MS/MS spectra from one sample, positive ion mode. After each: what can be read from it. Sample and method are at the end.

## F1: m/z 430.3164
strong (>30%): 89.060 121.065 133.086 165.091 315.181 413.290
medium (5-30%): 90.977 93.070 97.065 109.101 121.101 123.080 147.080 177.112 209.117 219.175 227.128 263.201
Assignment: C23H44NO6+; most likely C23H40O6 as [M+NH4]+. No structure assigned. Estimated probability 1.00. RT 10.3 min.
Annotated peaks: 93.070: C7H9+; 97.065: C6H9O+; 109.101: C8H13+; 121.065: C8H9O+; 121.101: C9H13+; 147.080: C10H11O+; 165.091: C10H13O2+; 209.117: C12H17O3+; 219.175: C15H23O+; 227.128: C12H19O4+; 315.181: C16H27O6+; 413.290: C23H41O6+

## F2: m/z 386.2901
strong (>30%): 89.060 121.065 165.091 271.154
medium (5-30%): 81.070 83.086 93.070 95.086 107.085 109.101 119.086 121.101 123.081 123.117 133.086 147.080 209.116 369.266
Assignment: Composition C21H40NO5+; not identified further. Estimated probability 1.00. RT 10.3 min.
Annotated peaks: 81.070: C6H9+; 83.086: C6H11+; 93.070: C7H9+; 95.086: C7H11+; 107.085: C8H11+; 109.101: C8H13+; 119.086: C9H11+; 121.065: C8H9O+; 121.101: C9H13+; 123.117: C9H15+; 147.080: C10H11O+; 165.091: C10H13O2+; 271.154: C14H23O5+

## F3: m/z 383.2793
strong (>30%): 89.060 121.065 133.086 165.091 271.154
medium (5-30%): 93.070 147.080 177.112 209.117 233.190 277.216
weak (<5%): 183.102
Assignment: Composition C22H39O5+; not identified further. Estimated probability 1.00. RT 10.4 min.
Annotated peaks: 93.070: C7H9+; 121.065: C8H9O+; 147.080: C10H11O+; 165.091: C10H13O2+; 183.102: C10H15O3+; 209.117: C12H17O3+; 233.190: C16H25O+; 271.154: C14H23O5+; 277.216: C18H29O2+

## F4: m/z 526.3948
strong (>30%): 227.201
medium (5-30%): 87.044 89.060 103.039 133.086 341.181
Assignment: C26H56NO9+; most likely C26H52O9 as [M+NH4]+. No structure assigned. Estimated probability 0.92. RT 10.6 min.
Structure candidates for C26H52O9 [M+NH4]+, most likely first: CCCCCCCCCCCCOC(=O)COCCOCCOCCOCCOCCOCCO (in silico): 12%; something else: 88%
Annotated peaks: 87.044: C4H7O2+; 89.060: C4H9O2+; 103.039: C4H7O3+; 133.086: C6H13O3+; 227.201: C14H27O2+; 341.181: C14H29O9+

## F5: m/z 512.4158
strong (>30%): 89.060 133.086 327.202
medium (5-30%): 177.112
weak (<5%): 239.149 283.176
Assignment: C26H58NO8+; most likely C26H54O8 as [M+NH4]+. No structure assigned. Likely class: Organooxygen compounds. Estimated probability 0.96. RT 10.6 min.
Structure candidates for C26H54O8 [M+NH4]+, most likely first: Dodecylheptaglycol, CCCCCCCCCCCCOCCOCCOCCOCCOCCOCCOCCO: 30%; CCCCCCCCCCC(C)OCCOCCOCCOCCOCCOCCOCCO (in silico): 5%; something else: 65%
Annotated peaks: 89.060: C4H9O2+; 133.086: C6H13O3+; 177.112: C8H17O4+; 239.149: C10H23O6+; 283.176: C12H27O7+; 327.202: C14H31O8+

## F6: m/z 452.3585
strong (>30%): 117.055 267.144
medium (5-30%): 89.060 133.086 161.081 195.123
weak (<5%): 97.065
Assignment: C23H50NO7+; most likely C23H46O7 as [M+NH4]+. No structure assigned. Likely class: Carboxylic acids and derivatives. Estimated probability 0.95. RT 11.0 min.
Structure candidates for C23H46O7 [M+NH4]+, most likely first: CCCCCCCCCCCCOCCOCCOCCOCCOCC(=O)OC: 18%; something else: 82%
Annotated peaks: 89.060: C4H9O2+; 97.065: C6H9O+; 117.055: C5H9O3+; 133.086: C6H13O3+; 161.081: C7H13O4+; 195.123: C8H19O5+; 267.144: C11H23O7+

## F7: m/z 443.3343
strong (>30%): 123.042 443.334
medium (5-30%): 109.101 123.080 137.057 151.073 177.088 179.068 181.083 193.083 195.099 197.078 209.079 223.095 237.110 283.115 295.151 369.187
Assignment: C23H48NaO6+; most likely C23H48O6 as [M+Na]+. No structure assigned. Another ion of the same compound would help confirm this. Estimated probability 0.91. RT 11.2 min.
Annotated peaks: 109.101: C8H13+; 443.334: precursor

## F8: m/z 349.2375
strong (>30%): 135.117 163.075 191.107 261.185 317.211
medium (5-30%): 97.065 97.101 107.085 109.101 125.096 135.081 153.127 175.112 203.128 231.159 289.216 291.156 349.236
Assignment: C21H33O4+; most likely C21H32O4 as [M+H]+. No structure assigned. Estimated probability 0.89. RT 11.2 min.
Annotated peaks: 97.065: C6H9O+; 97.101: C7H13+; 107.085: C8H11+; 109.101: C8H13+; 125.096: C8H13O+; 135.081: C9H11O+; 135.117: C10H15+; 153.127: C10H17O+; 163.075: C10H11O2+; 175.112: C12H15O+; 191.107: C12H15O2+; 203.128: C10H19O4+; 231.159: C12H23O4+; 261.185: C17H25O2+; 289.216: C19H29O2+; 317.211: C20H29O3+; 349.236: precursor

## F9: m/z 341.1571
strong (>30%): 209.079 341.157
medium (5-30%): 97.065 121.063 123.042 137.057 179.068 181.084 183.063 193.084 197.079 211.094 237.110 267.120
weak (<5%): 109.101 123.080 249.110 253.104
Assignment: Composition C15H26NaO7+; not identified further. Another ion of the same compound would help confirm this. Estimated probability 0.94. RT 11.4 min.
Annotated peaks: 97.065: C6H9O+; 109.101: C8H13+; 121.063: C6H10NaO+; 123.042: C5H8NaO2+; 137.057: C6H10NaO2+; 179.068: C8H12NaO3+; 181.084: C8H14NaO3+; 183.063: C7H12NaO4+; 193.084: C9H14NaO3+; 197.079: C8H14NaO4+; 209.079: C9H14NaO4+; 211.094: C9H16NaO4+; 237.110: C11H18NaO4+; 249.110: C12H18NaO4+; 253.104: C11H18NaO5+; 267.120: C12H20NaO5+; 341.157: precursor

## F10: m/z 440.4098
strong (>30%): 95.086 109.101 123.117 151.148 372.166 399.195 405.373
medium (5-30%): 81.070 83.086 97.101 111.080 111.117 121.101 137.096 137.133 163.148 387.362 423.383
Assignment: C27H54NO3+; most likely C27H50O3 as [M+NH4]+. No structure assigned. Estimated probability 0.90. RT 11.5 min.
Annotated peaks: 81.070: C6H9+; 83.086: C6H11+; 95.086: C7H11+; 97.101: C7H13+; 109.101: C8H13+; 111.080: C7H11O+; 111.117: C8H15+; 121.101: C9H13+; 123.117: C9H15+; 137.096: C9H13O+; 137.133: C10H17+; 151.148: C11H19+; 163.148: C12H19+; 387.362: C27H47O+; 405.373: C27H49O2+; 423.383: C27H51O3+

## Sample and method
Source given for the study: environmental samples
Acquired on: Q Exactive
Study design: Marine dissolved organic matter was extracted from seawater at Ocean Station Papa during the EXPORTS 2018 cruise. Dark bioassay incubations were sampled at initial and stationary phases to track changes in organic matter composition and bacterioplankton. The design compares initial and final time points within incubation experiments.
Setting: dark incubation experiment
Time: initial
Extract: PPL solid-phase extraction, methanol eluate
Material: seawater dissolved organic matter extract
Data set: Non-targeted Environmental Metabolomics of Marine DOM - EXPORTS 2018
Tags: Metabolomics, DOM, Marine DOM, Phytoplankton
